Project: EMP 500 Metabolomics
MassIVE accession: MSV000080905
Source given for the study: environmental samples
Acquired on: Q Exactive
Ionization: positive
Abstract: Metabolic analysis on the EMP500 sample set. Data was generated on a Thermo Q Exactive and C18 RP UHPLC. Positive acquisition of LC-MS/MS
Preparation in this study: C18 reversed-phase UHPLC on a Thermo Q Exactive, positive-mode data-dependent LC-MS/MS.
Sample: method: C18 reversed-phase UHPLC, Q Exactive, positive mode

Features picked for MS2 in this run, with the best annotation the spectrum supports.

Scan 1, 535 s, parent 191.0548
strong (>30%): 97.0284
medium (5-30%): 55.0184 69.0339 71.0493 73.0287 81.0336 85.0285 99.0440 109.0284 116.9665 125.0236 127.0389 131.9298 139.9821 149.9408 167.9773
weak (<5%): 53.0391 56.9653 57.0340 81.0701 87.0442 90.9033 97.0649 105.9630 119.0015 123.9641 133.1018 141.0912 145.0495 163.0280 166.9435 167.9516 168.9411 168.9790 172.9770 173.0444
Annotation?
Ion formula C7H11O6+; adduct and structure open.
Peak formulas, by exact mass: m/z 173.0444 C7H9O5+ (loss of H2O) | m/z 127.0389 C6H7O3+ (loss of CH2O2 + H2O) | m/z 125.0236 C6H5O3+ (loss of CH6O3) | m/z 109.0284 C6H5O2+ (loss of CH6O4) | m/z 99.0440 C5H7O2+ (loss of C2H4O4) | m/z 97.0284 C5H5O2+ (loss of C2H6O4) | m/z 87.0442 C4H7O2+ | m/z 85.0285 C4H5O2+ | m/z 81.0336 C5H5O+ | m/z 73.0287 C3H5O2+ | m/z 71.0493 C4H7O+ | m/z 69.0339 C4H5O+ | m/z 55.0184 C3H3O+

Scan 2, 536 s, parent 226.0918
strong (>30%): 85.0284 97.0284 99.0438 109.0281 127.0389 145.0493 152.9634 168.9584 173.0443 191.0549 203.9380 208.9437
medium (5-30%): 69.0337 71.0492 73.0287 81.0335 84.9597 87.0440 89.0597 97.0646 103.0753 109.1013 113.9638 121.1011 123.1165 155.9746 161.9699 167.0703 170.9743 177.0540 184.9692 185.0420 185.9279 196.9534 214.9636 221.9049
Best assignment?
Likely formula C7H12O7 ([M+NH4]+, ion C7H16NO7+).
Chance of each structure for C7H12O7 [M+NH4]+: 0.16 [(2R,3R,4S,5R)-2,3,4,5-tetrahydroxy-6-oxohexyl] formate, O=COCC(O)C(O)C(O)C(O)C=O | 0.10 (2,3,4,5,6-pentahydroxycyclohexyl) formate, O=COC1C(O)C(O)C(O)C(O)C1O | 0.74 none of these
Peak formulas, by exact mass: m/z 191.0549 C7H11O6+ (loss of H2O + NH3) | m/z 173.0443 C7H9O5+ (loss of 2 H2O + NH3) | m/z 145.0493 C6H9O4+ (loss of CH7NO3) | m/z 127.0389 C6H7O3+ (loss of CH9NO4) | m/z 109.0281 C6H5O2+ | m/z 103.0753 C5H11O2+ | m/z 99.0438 C5H7O2+ | m/z 97.0646 C6H9O+ | m/z 97.0284 C5H5O2+ | m/z 89.0597 C4H9O2+ | m/z 87.0440 C4H7O2+ | m/z 85.0284 C4H5O2+ | m/z 81.0335 C5H5O+ | m/z 73.0287 C3H5O2+ | m/z 71.0492 C4H7O+ | m/z 69.0337 C4H5O+

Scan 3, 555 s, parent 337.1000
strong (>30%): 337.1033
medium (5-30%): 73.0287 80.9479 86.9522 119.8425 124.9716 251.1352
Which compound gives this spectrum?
Unassigned.

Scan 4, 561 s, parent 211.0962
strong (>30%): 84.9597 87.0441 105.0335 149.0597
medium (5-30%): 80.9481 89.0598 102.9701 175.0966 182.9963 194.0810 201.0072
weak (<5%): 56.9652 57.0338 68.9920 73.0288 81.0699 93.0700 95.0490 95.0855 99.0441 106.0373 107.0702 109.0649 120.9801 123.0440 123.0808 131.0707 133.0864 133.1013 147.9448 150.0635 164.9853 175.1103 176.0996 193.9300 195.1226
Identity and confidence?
Likely formula C11H14O4 ([M+H]+, ion C11H15O4+). Class: Benzene and substituted derivatives.
Chance of each structure for C11H14O4 [M+H]+: 0.60 2-(2-Hydroxyethoxy)ethyl benzoate, O=C(OCCOCCO)c1ccccc1 | 0.40 none of these
Peak formulas, by exact mass: m/z 149.0597 C9H9O2+ (loss of C2H6O2) | m/z 105.0335 C7H5O+ | m/z 89.0598 C4H9O2+ | m/z 87.0441 C4H7O2+
